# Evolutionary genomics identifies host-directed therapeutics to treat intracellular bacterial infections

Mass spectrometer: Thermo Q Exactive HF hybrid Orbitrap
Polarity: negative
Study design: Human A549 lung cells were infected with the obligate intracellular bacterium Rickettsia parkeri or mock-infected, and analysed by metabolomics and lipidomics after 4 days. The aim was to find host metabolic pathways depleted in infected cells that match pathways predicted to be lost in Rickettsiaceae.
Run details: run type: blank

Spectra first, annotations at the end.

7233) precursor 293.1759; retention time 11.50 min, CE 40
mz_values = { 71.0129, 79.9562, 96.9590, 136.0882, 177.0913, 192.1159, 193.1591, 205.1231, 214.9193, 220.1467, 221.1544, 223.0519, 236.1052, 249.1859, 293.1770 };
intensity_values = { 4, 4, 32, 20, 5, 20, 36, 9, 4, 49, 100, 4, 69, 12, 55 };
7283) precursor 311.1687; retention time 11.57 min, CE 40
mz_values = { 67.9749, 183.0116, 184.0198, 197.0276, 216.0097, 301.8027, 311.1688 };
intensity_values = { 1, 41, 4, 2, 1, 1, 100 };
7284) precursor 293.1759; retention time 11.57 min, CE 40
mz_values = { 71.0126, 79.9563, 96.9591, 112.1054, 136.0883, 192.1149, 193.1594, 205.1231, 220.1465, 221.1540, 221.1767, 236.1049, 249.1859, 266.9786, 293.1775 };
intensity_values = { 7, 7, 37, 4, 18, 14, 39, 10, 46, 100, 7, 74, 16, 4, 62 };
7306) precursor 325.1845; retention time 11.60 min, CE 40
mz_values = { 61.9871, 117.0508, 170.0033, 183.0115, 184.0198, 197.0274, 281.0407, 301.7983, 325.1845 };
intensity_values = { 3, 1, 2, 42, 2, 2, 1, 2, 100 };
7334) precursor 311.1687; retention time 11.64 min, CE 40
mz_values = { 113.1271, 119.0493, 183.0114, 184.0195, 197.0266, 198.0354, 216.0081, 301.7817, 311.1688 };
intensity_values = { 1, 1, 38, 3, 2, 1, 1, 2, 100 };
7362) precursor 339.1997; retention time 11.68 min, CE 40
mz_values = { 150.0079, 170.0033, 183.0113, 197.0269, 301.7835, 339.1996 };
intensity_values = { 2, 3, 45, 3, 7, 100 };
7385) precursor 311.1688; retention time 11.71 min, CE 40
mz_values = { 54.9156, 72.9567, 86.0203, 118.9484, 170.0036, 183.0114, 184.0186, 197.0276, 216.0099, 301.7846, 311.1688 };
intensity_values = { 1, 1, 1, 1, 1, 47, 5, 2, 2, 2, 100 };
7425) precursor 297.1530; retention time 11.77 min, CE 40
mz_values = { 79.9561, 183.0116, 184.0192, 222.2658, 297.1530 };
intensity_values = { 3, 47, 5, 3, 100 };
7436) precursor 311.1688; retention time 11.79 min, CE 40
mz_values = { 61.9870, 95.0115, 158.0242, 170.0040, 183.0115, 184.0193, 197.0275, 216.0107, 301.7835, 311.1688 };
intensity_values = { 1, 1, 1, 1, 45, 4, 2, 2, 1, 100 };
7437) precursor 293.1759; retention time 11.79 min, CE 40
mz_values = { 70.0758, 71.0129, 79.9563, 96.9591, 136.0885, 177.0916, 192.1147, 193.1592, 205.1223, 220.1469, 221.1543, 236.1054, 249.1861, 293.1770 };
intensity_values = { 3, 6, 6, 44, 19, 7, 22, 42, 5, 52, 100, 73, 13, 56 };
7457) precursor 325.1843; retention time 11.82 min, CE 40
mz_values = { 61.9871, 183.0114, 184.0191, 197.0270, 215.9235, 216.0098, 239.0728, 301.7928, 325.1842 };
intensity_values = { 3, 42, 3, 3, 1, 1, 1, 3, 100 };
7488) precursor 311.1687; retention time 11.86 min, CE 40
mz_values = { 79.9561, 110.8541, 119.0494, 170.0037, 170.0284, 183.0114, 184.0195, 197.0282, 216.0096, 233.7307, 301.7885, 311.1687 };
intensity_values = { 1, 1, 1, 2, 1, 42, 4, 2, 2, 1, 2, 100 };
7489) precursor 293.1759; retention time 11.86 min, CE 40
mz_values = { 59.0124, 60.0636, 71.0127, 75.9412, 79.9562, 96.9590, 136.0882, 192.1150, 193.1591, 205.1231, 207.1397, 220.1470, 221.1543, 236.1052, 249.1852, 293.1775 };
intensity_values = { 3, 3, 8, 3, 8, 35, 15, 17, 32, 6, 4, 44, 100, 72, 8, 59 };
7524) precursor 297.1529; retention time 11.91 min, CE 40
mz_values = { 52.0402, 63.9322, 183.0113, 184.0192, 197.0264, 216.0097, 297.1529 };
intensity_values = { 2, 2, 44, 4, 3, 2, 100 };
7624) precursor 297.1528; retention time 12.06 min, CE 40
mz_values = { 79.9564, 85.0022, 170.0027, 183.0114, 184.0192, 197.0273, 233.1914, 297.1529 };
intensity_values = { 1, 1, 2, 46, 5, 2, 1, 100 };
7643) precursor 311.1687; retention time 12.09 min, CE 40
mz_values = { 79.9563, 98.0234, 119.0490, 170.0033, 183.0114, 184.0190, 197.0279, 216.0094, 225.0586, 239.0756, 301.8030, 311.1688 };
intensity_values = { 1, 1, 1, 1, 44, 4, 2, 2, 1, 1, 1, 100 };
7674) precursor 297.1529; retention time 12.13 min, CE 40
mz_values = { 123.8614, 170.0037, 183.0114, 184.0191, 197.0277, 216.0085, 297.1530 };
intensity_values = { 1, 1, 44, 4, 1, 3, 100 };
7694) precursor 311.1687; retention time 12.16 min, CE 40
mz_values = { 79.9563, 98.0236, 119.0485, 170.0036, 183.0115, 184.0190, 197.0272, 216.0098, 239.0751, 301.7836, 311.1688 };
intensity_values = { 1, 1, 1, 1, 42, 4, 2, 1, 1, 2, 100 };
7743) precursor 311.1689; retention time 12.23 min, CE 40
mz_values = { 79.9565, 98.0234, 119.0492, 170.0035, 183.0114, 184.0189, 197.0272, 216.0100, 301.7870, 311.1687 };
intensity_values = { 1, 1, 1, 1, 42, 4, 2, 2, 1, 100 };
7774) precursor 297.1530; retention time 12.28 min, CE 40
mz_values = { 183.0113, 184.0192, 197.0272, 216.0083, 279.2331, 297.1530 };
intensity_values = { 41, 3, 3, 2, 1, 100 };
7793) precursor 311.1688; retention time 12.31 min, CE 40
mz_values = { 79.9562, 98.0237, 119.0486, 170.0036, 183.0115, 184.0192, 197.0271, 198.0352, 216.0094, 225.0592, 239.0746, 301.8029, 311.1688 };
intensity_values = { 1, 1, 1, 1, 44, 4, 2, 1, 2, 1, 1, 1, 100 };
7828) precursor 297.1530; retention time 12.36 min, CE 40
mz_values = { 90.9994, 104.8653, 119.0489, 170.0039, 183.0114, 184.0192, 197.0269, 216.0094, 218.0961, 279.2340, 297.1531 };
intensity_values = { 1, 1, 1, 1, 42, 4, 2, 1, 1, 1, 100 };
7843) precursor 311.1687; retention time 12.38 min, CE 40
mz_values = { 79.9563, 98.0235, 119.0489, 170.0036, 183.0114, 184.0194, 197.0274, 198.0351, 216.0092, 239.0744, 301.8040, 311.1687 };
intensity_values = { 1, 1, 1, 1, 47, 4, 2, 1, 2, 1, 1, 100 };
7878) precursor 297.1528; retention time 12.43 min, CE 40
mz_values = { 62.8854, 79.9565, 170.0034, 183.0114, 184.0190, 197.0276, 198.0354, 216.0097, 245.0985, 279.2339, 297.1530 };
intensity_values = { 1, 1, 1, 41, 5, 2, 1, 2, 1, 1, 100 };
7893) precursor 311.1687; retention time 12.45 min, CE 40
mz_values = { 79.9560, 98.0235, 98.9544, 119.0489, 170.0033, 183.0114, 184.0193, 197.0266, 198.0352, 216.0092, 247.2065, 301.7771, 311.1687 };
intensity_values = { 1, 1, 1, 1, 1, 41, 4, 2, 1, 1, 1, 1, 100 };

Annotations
7233 (293.1759): Level 4: C17H25O4-.
Fragment ions: m/z 71.0129 C3H3O2- | m/z 177.0913 C11H13O2- loss of C6H12O2 | m/z 192.1159 C12H16O2-• | m/z 193.1591 C13H21O- loss of C4H4O3 | m/z 205.1231 C13H17O2- loss of C4H8O2 | m/z 220.1467 C14H20O2-• | m/z 221.1544 C14H21O2- loss of C3H4O2 | m/z 236.1052 C13H16O4-• | m/z 249.1859 C16H25O2- loss of CO2 | m/z 293.1770 C17H25O4- precursor
7283 (311.1687): C17H27O3S-; most likely C17H28O3S as [M-H]-. No structure assigned.
Candidates for C17H28O3S [M-H]-, with the chance of each: 4-undecan-3-ylbenzenesulfonic acid, CCCCCCCCC(CC)c1ccc(S(=O)(=O)O)cc1: 0.13 | 4-undecan-6-ylbenzenesulfonic acid, CCCCCC(CCCCC)c1ccc(S(=O)(=O)O)cc1: 0.11 | C11-LAS, CCCCCCC(CCCC)c1ccc(S(=O)(=O)O)cc1: 0.07 | 4-undecan-2-ylbenzenesulfonic acid, CCCCCCCCCC(C)c1ccc(S(=O)(=O)O)cc1: 0.07 | none of these: 0.62
Fragment ions: m/z 183.0116 C8H7O3S- loss of C9H20 | m/z 184.0198 C8H8O3S-• | m/z 197.0276 C9H9O3S- loss of C8H18 | m/z 311.1688 C17H27O3S- precursor
7284 (293.1759): Formula only (level 4): ion C17H25O4-; adduct uncertain.
Fragment ions: m/z 192.1149 C12H16O2-• | m/z 193.1594 C13H21O- loss of C4H4O3 | m/z 205.1231 C13H17O2- loss of C4H8O2 | m/z 220.1465 C14H20O2-• | m/z 221.1540 C14H21O2- loss of C3H4O2 | m/z 236.1049 C13H16O4-• | m/z 249.1859 C16H25O2- loss of CO2 | m/z 293.1775 C17H25O4- precursor
7306 (325.1845): C18H29O3S-; most likely C18H30O3S as [M-H]-. No structure assigned.
Candidates for C18H30O3S [M-H]-, with the chance of each: 4-dodecan-3-ylbenzenesulfonic acid, CCCCCCCCCC(CC)c1ccc(S(=O)(=O)O)cc1: 0.17 | 4-dodecan-6-ylbenzenesulfonic acid, CCCCCCC(CCCCC)c1ccc(S(=O)(=O)O)cc1: 0.12 | 4-dodecan-2-ylbenzenesulfonic acid, CCCCCCCCCCC(C)c1ccc(S(=O)(=O)O)cc1: 0.06 | Dodecylbenzenesulfonic acid, CCCCCCCCCCCCc1ccc(S(=O)(=O)O)cc1: 0.05 | none of these: 0.60
Fragment ions: m/z 183.0115 C8H7O3S- loss of C10H22 | m/z 197.0274 C9H9O3S- loss of C9H20 | m/z 325.1845 C18H29O3S- precursor
7334 (311.1687): C17H27O3S-; most likely C17H28O3S as [M-H]-. No structure assigned.
Candidates for C17H28O3S [M-H]-, with the chance of each: 4-undecan-3-ylbenzenesulfonic acid, CCCCCCCCC(CC)c1ccc(S(=O)(=O)O)cc1: 0.13 | 4-undecan-6-ylbenzenesulfonic acid, CCCCCC(CCCCC)c1ccc(S(=O)(=O)O)cc1: 0.11 | C11-LAS, CCCCCCC(CCCC)c1ccc(S(=O)(=O)O)cc1: 0.07 | 4-undecan-2-ylbenzenesulfonic acid, CCCCCCCCCC(C)c1ccc(S(=O)(=O)O)cc1: 0.07 | none of these: 0.62
Fragment ions: m/z 183.0114 C8H7O3S- loss of C9H20 | m/z 311.1688 C17H27O3S- precursor
7362 (339.1997): C19H31O3S-; most likely C19H32O3S as [M-H]-. No structure assigned. Likely class: Benzene and substituted derivatives.
Candidates for C19H32O3S [M-H]-, with the chance of each: 4-tridecylbenzenesulfonic acid, CCCCCCCCCCCCCc1ccc(S(=O)(=O)O)cc1: 0.35 | none of these: 0.65
Fragment ions: m/z 183.0113 C8H7O3S- loss of C11H24 | m/z 197.0269 C9H9O3S- loss of C10H22 | m/z 339.1996 C19H31O3S- precursor
7385 (311.1688): C17H27O3S-; most likely C17H28O3S as [M-H]-. No structure assigned.
Candidates for C17H28O3S [M-H]-, with the chance of each: 4-undecan-3-ylbenzenesulfonic acid, CCCCCCCCC(CC)c1ccc(S(=O)(=O)O)cc1: 0.13 | 4-undecan-6-ylbenzenesulfonic acid, CCCCCC(CCCCC)c1ccc(S(=O)(=O)O)cc1: 0.11 | C11-LAS, CCCCCCC(CCCC)c1ccc(S(=O)(=O)O)cc1: 0.07 | 4-undecan-2-ylbenzenesulfonic acid, CCCCCCCCCC(C)c1ccc(S(=O)(=O)O)cc1: 0.07 | none of these: 0.62
Fragment ions: m/z 183.0114 C8H7O3S- loss of C9H20 | m/z 197.0276 C9H9O3S- loss of C8H18 | m/z 311.1688 C17H27O3S- precursor
7425 (297.1530): C16H25O3S-; most likely C16H26O3S as [M-H]-. No structure assigned.
Candidates for C16H26O3S [M-H]-, with the chance of each: 4-decan-3-ylbenzenesulfonic acid, CCCCCCCC(CC)c1ccc(S(=O)(=O)O)cc1: 0.19 | 4-decan-2-ylbenzenesulfonic acid, CCCCCCCCC(C)c1ccc(S(=O)(=O)O)cc1: 0.07 | 4-decylbenzenesulfonic acid, CCCCCCCCCCc1ccc(S(=O)(=O)O)cc1: 0.05 | 4-decan-5-ylbenzenesulfonic acid, CCCCCC(CCCC)c1ccc(S(=O)(=O)O)cc1: 0.04 | C10-LAS, CCCCCCC(CCC)c1ccc(S(=O)(=O)O)cc1: 0.04 | none of these: 0.61
Fragment ions: m/z 183.0116 C8H7O3S- loss of C8H18 | m/z 297.1530 C16H25O3S- precursor
7436 (311.1688): C17H27O3S-; most likely C17H28O3S as [M-H]-. No structure assigned. Likely class: Benzene and substituted derivatives.
Candidates for C17H28O3S [M-H]-, with the chance of each: 4-undecan-3-ylbenzenesulfonic acid, CCCCCCCCC(CC)c1ccc(S(=O)(=O)O)cc1: 0.13 | 4-undecan-6-ylbenzenesulfonic acid, CCCCCC(CCCCC)c1ccc(S(=O)(=O)O)cc1: 0.11 | C11-LAS, CCCCCCC(CCCC)c1ccc(S(=O)(=O)O)cc1: 0.07 | 4-undecan-2-ylbenzenesulfonic acid, CCCCCCCCCC(C)c1ccc(S(=O)(=O)O)cc1: 0.07 | none of these: 0.62
Fragment ions: m/z 183.0115 C8H7O3S- loss of C9H20 | m/z 311.1688 C17H27O3S- precursor
7437 (293.1759): Formula only (level 4): ion C17H25O4-; adduct uncertain.
Fragment ions: m/z 136.0885 C9H12O-• | m/z 177.0916 C11H13O2- loss of C6H12O2 | m/z 192.1147 C12H16O2-• | m/z 193.1592 C13H21O- loss of C4H4O3 | m/z 220.1469 C14H20O2-• | m/z 221.1543 C14H21O2- loss of C3H4O2 | m/z 236.1054 C13H16O4-• | m/z 249.1861 C16H25O2- loss of CO2 | m/z 293.1770 C17H25O4- precursor
7457 (325.1843): C18H29O3S-; most likely C18H30O3S as [M-H]-. No structure assigned. Likely class: Benzene and substituted derivatives.
Candidates for C18H30O3S [M-H]-, with the chance of each: 4-dodecan-3-ylbenzenesulfonic acid, CCCCCCCCCC(CC)c1ccc(S(=O)(=O)O)cc1: 0.17 | 4-dodecan-6-ylbenzenesulfonic acid, CCCCCCC(CCCCC)c1ccc(S(=O)(=O)O)cc1: 0.12 | 4-dodecan-2-ylbenzenesulfonic acid, CCCCCCCCCCC(C)c1ccc(S(=O)(=O)O)cc1: 0.06 | Dodecylbenzenesulfonic acid, CCCCCCCCCCCCc1ccc(S(=O)(=O)O)cc1: 0.05 | none of these: 0.60
Fragment ions: m/z 183.0114 C8H7O3S- loss of C10H22 | m/z 197.0270 C9H9O3S- loss of C9H20 | m/z 325.1842 C18H29O3S- precursor
7488 (311.1687): C17H27O3S-; most likely C17H28O3S as [M-H]-. No structure assigned.
Candidates for C17H28O3S [M-H]-, with the chance of each: 4-undecan-3-ylbenzenesulfonic acid, CCCCCCCCC(CC)c1ccc(S(=O)(=O)O)cc1: 0.13 | 4-undecan-6-ylbenzenesulfonic acid, CCCCCC(CCCCC)c1ccc(S(=O)(=O)O)cc1: 0.11 | C11-LAS, CCCCCCC(CCCC)c1ccc(S(=O)(=O)O)cc1: 0.07 | 4-undecan-2-ylbenzenesulfonic acid, CCCCCCCCCC(C)c1ccc(S(=O)(=O)O)cc1: 0.07 | none of these: 0.62
Fragment ions: m/z 183.0114 C8H7O3S- loss of C9H20 | m/z 311.1687 C17H27O3S- precursor
7489 (293.1759): The ion is best explained as C17H25O4-.
Fragment ions: m/z 192.1150 C12H16O2-• | m/z 193.1591 C13H21O- loss of C4H4O3 | m/z 205.1231 C13H17O2- loss of C4H8O2 | m/z 220.1470 C14H20O2-• | m/z 221.1543 C14H21O2- loss of C3H4O2 | m/z 236.1052 C13H16O4-• | m/z 249.1852 C16H25O2- loss of CO2 | m/z 293.1775 C17H25O4- precursor
7524 (297.1529): C16H25O3S-; most likely C16H26O3S as [M-H]-. No structure assigned.
Candidates for C16H26O3S [M-H]-, with the chance of each: 4-decan-3-ylbenzenesulfonic acid, CCCCCCCC(CC)c1ccc(S(=O)(=O)O)cc1: 0.19 | 4-decan-2-ylbenzenesulfonic acid, CCCCCCCCC(C)c1ccc(S(=O)(=O)O)cc1: 0.07 | 4-decylbenzenesulfonic acid, CCCCCCCCCCc1ccc(S(=O)(=O)O)cc1: 0.05 | 4-decan-5-ylbenzenesulfonic acid, CCCCCC(CCCC)c1ccc(S(=O)(=O)O)cc1: 0.04 | C10-LAS, CCCCCCC(CCC)c1ccc(S(=O)(=O)O)cc1: 0.04 | none of these: 0.61
Fragment ions: m/z 183.0113 C8H7O3S- loss of C8H18 | m/z 297.1529 C16H25O3S- precursor
7624 (297.1528): C16H25O3S-; most likely C16H26O3S as [M-H]-. No structure assigned.
Candidates for C16H26O3S [M-H]-, with the chance of each: 4-decan-3-ylbenzenesulfonic acid, CCCCCCCC(CC)c1ccc(S(=O)(=O)O)cc1: 0.19 | 4-decan-2-ylbenzenesulfonic acid, CCCCCCCCC(C)c1ccc(S(=O)(=O)O)cc1: 0.07 | 4-decylbenzenesulfonic acid, CCCCCCCCCCc1ccc(S(=O)(=O)O)cc1: 0.05 | 4-decan-5-ylbenzenesulfonic acid, CCCCCC(CCCC)c1ccc(S(=O)(=O)O)cc1: 0.04 | C10-LAS, CCCCCCC(CCC)c1ccc(S(=O)(=O)O)cc1: 0.04 | none of these: 0.61
Fragment ions: m/z 183.0114 C8H7O3S- loss of C8H18 | m/z 184.0192 C8H8O3S-• | m/z 197.0273 C9H9O3S- loss of C7H16 | m/z 297.1529 C16H25O3S- precursor
7643 (311.1687): C17H27O3S-; most likely C17H28O3S as [M-H]-. No structure assigned.
Candidates for C17H28O3S [M-H]-, with the chance of each: 4-undecan-3-ylbenzenesulfonic acid, CCCCCCCCC(CC)c1ccc(S(=O)(=O)O)cc1: 0.13 | 4-undecan-6-ylbenzenesulfonic acid, CCCCCC(CCCCC)c1ccc(S(=O)(=O)O)cc1: 0.11 | C11-LAS, CCCCCCC(CCCC)c1ccc(S(=O)(=O)O)cc1: 0.07 | 4-undecan-2-ylbenzenesulfonic acid, CCCCCCCCCC(C)c1ccc(S(=O)(=O)O)cc1: 0.07 | none of these: 0.62
Fragment ions: m/z 183.0114 C8H7O3S- loss of C9H20 | m/z 311.1688 C17H27O3S- precursor
7674 (297.1529): C16H25O3S-; most likely C16H26O3S as [M-H]-. No structure assigned.
Candidates for C16H26O3S [M-H]-, with the chance of each: 4-decan-3-ylbenzenesulfonic acid, CCCCCCCC(CC)c1ccc(S(=O)(=O)O)cc1: 0.19 | 4-decan-2-ylbenzenesulfonic acid, CCCCCCCCC(C)c1ccc(S(=O)(=O)O)cc1: 0.07 | 4-decylbenzenesulfonic acid, CCCCCCCCCCc1ccc(S(=O)(=O)O)cc1: 0.05 | 4-decan-5-ylbenzenesulfonic acid, CCCCCC(CCCC)c1ccc(S(=O)(=O)O)cc1: 0.04 | C10-LAS, CCCCCCC(CCC)c1ccc(S(=O)(=O)O)cc1: 0.04 | none of these: 0.61
Fragment ions: m/z 183.0114 C8H7O3S- loss of C8H18 | m/z 297.1530 C16H25O3S- precursor
7694 (311.1687): C17H27O3S-; most likely C17H28O3S as [M-H]-. No structure assigned.
Candidates for C17H28O3S [M-H]-, with the chance of each: 4-undecan-3-ylbenzenesulfonic acid, CCCCCCCCC(CC)c1ccc(S(=O)(=O)O)cc1: 0.13 | 4-undecan-6-ylbenzenesulfonic acid, CCCCCC(CCCCC)c1ccc(S(=O)(=O)O)cc1: 0.11 | C11-LAS, CCCCCCC(CCCC)c1ccc(S(=O)(=O)O)cc1: 0.07 | 4-undecan-2-ylbenzenesulfonic acid, CCCCCCCCCC(C)c1ccc(S(=O)(=O)O)cc1: 0.07 | none of these: 0.62
Fragment ions: m/z 183.0115 C8H7O3S- loss of C9H20 | m/z 197.0272 C9H9O3S- loss of C8H18 | m/z 311.1688 C17H27O3S- precursor
7743 (311.1689): C17H27O3S-; most likely C17H28O3S as [M-H]-. No structure assigned. Likely class: Benzene and substituted derivatives.
Candidates for C17H28O3S [M-H]-, with the chance of each: 4-undecan-3-ylbenzenesulfonic acid, CCCCCCCCC(CC)c1ccc(S(=O)(=O)O)cc1: 0.13 | 4-undecan-6-ylbenzenesulfonic acid, CCCCCC(CCCCC)c1ccc(S(=O)(=O)O)cc1: 0.11 | C11-LAS, CCCCCCC(CCCC)c1ccc(S(=O)(=O)O)cc1: 0.07 | 4-undecan-2-ylbenzenesulfonic acid, CCCCCCCCCC(C)c1ccc(S(=O)(=O)O)cc1: 0.07 | none of these: 0.62
Fragment ions: m/z 183.0114 C8H7O3S- loss of C9H20 | m/z 311.1687 C17H27O3S- precursor
7774 (297.1530): C16H25O3S-; most likely C16H26O3S as [M-H]-. No structure assigned.
Candidates for C16H26O3S [M-H]-, with the chance of each: 4-decan-3-ylbenzenesulfonic acid, CCCCCCCC(CC)c1ccc(S(=O)(=O)O)cc1: 0.19 | 4-decan-2-ylbenzenesulfonic acid, CCCCCCCCC(C)c1ccc(S(=O)(=O)O)cc1: 0.07 | 4-decylbenzenesulfonic acid, CCCCCCCCCCc1ccc(S(=O)(=O)O)cc1: 0.05 | 4-decan-5-ylbenzenesulfonic acid, CCCCCC(CCCC)c1ccc(S(=O)(=O)O)cc1: 0.04 | C10-LAS, CCCCCCC(CCC)c1ccc(S(=O)(=O)O)cc1: 0.04 | none of these: 0.61
Fragment ions: m/z 183.0113 C8H7O3S- loss of C8H18 | m/z 197.0272 C9H9O3S- loss of C7H16 | m/z 297.1530 C16H25O3S- precursor
7793 (311.1688): C17H27O3S-; most likely C17H28O3S as [M-H]-. No structure assigned.
Candidates for C17H28O3S [M-H]-, with the chance of each: 4-undecan-3-ylbenzenesulfonic acid, CCCCCCCCC(CC)c1ccc(S(=O)(=O)O)cc1: 0.13 | 4-undecan-6-ylbenzenesulfonic acid, CCCCCC(CCCCC)c1ccc(S(=O)(=O)O)cc1: 0.11 | C11-LAS, CCCCCCC(CCCC)c1ccc(S(=O)(=O)O)cc1: 0.07 | 4-undecan-2-ylbenzenesulfonic acid, CCCCCCCCCC(C)c1ccc(S(=O)(=O)O)cc1: 0.07 | none of these: 0.62
Fragment ions: m/z 183.0115 C8H7O3S- loss of C9H20 | m/z 197.0271 C9H9O3S- loss of C8H18 | m/z 311.1688 C17H27O3S- precursor
7828 (297.1530): C16H25O3S-; most likely C16H26O3S as [M-H]-. No structure assigned. Likely class: Benzene and substituted derivatives.
Candidates for C16H26O3S [M-H]-, with the chance of each: 4-decan-3-ylbenzenesulfonic acid, CCCCCCCC(CC)c1ccc(S(=O)(=O)O)cc1: 0.19 | 4-decan-2-ylbenzenesulfonic acid, CCCCCCCCC(C)c1ccc(S(=O)(=O)O)cc1: 0.07 | 4-decylbenzenesulfonic acid, CCCCCCCCCCc1ccc(S(=O)(=O)O)cc1: 0.05 | 4-decan-5-ylbenzenesulfonic acid, CCCCCC(CCCC)c1ccc(S(=O)(=O)O)cc1: 0.04 | C10-LAS, CCCCCCC(CCC)c1ccc(S(=O)(=O)O)cc1: 0.04 | none of these: 0.61
Fragment ions: m/z 183.0114 C8H7O3S- loss of C8H18 | m/z 197.0269 C9H9O3S- loss of C7H16 | m/z 297.1531 C16H25O3S- precursor
7843 (311.1687): C17H27O3S-; most likely C17H28O3S as [M-H]-. No structure assigned.
Candidates for C17H28O3S [M-H]-, with the chance of each: 4-undecan-3-ylbenzenesulfonic acid, CCCCCCCCC(CC)c1ccc(S(=O)(=O)O)cc1: 0.13 | 4-undecan-6-ylbenzenesulfonic acid, CCCCCC(CCCCC)c1ccc(S(=O)(=O)O)cc1: 0.11 | C11-LAS, CCCCCCC(CCCC)c1ccc(S(=O)(=O)O)cc1: 0.07 | 4-undecan-2-ylbenzenesulfonic acid, CCCCCCCCCC(C)c1ccc(S(=O)(=O)O)cc1: 0.07 | none of these: 0.62
Fragment ions: m/z 183.0114 C8H7O3S- loss of C9H20 | m/z 197.0274 C9H9O3S- loss of C8H18 | m/z 311.1687 C17H27O3S- precursor
7878 (297.1528): C16H25O3S-; most likely C16H26O3S as [M-H]-. No structure assigned. Likely class: Benzene and substituted derivatives.
Candidates for C16H26O3S [M-H]-, with the chance of each: 4-decan-3-ylbenzenesulfonic acid, CCCCCCCC(CC)c1ccc(S(=O)(=O)O)cc1: 0.19 | 4-decan-2-ylbenzenesulfonic acid, CCCCCCCCC(C)c1ccc(S(=O)(=O)O)cc1: 0.07 | 4-decylbenzenesulfonic acid, CCCCCCCCCCc1ccc(S(=O)(=O)O)cc1: 0.05 | 4-decan-5-ylbenzenesulfonic acid, CCCCCC(CCCC)c1ccc(S(=O)(=O)O)cc1: 0.04 | C10-LAS, CCCCCCC(CCC)c1ccc(S(=O)(=O)O)cc1: 0.04 | none of these: 0.61
Fragment ions: m/z 183.0114 C8H7O3S- loss of C8H18 | m/z 184.0190 C8H8O3S-• | m/z 197.0276 C9H9O3S- loss of C7H16 | m/z 297.1530 C16H25O3S- precursor
7893 (311.1687): C17H27O3S-; most likely C17H28O3S as [M-H]-. No structure assigned.
Candidates for C17H28O3S [M-H]-, with the chance of each: 4-undecan-3-ylbenzenesulfonic acid, CCCCCCCCC(CC)c1ccc(S(=O)(=O)O)cc1: 0.13 | 4-undecan-6-ylbenzenesulfonic acid, CCCCCC(CCCCC)c1ccc(S(=O)(=O)O)cc1: 0.11 | C11-LAS, CCCCCCC(CCCC)c1ccc(S(=O)(=O)O)cc1: 0.07 | 4-undecan-2-ylbenzenesulfonic acid, CCCCCCCCCC(C)c1ccc(S(=O)(=O)O)cc1: 0.07 | none of these: 0.62
Fragment ions: m/z 183.0114 C8H7O3S- loss of C9H20 | m/z 311.1687 C17H27O3S- precursor
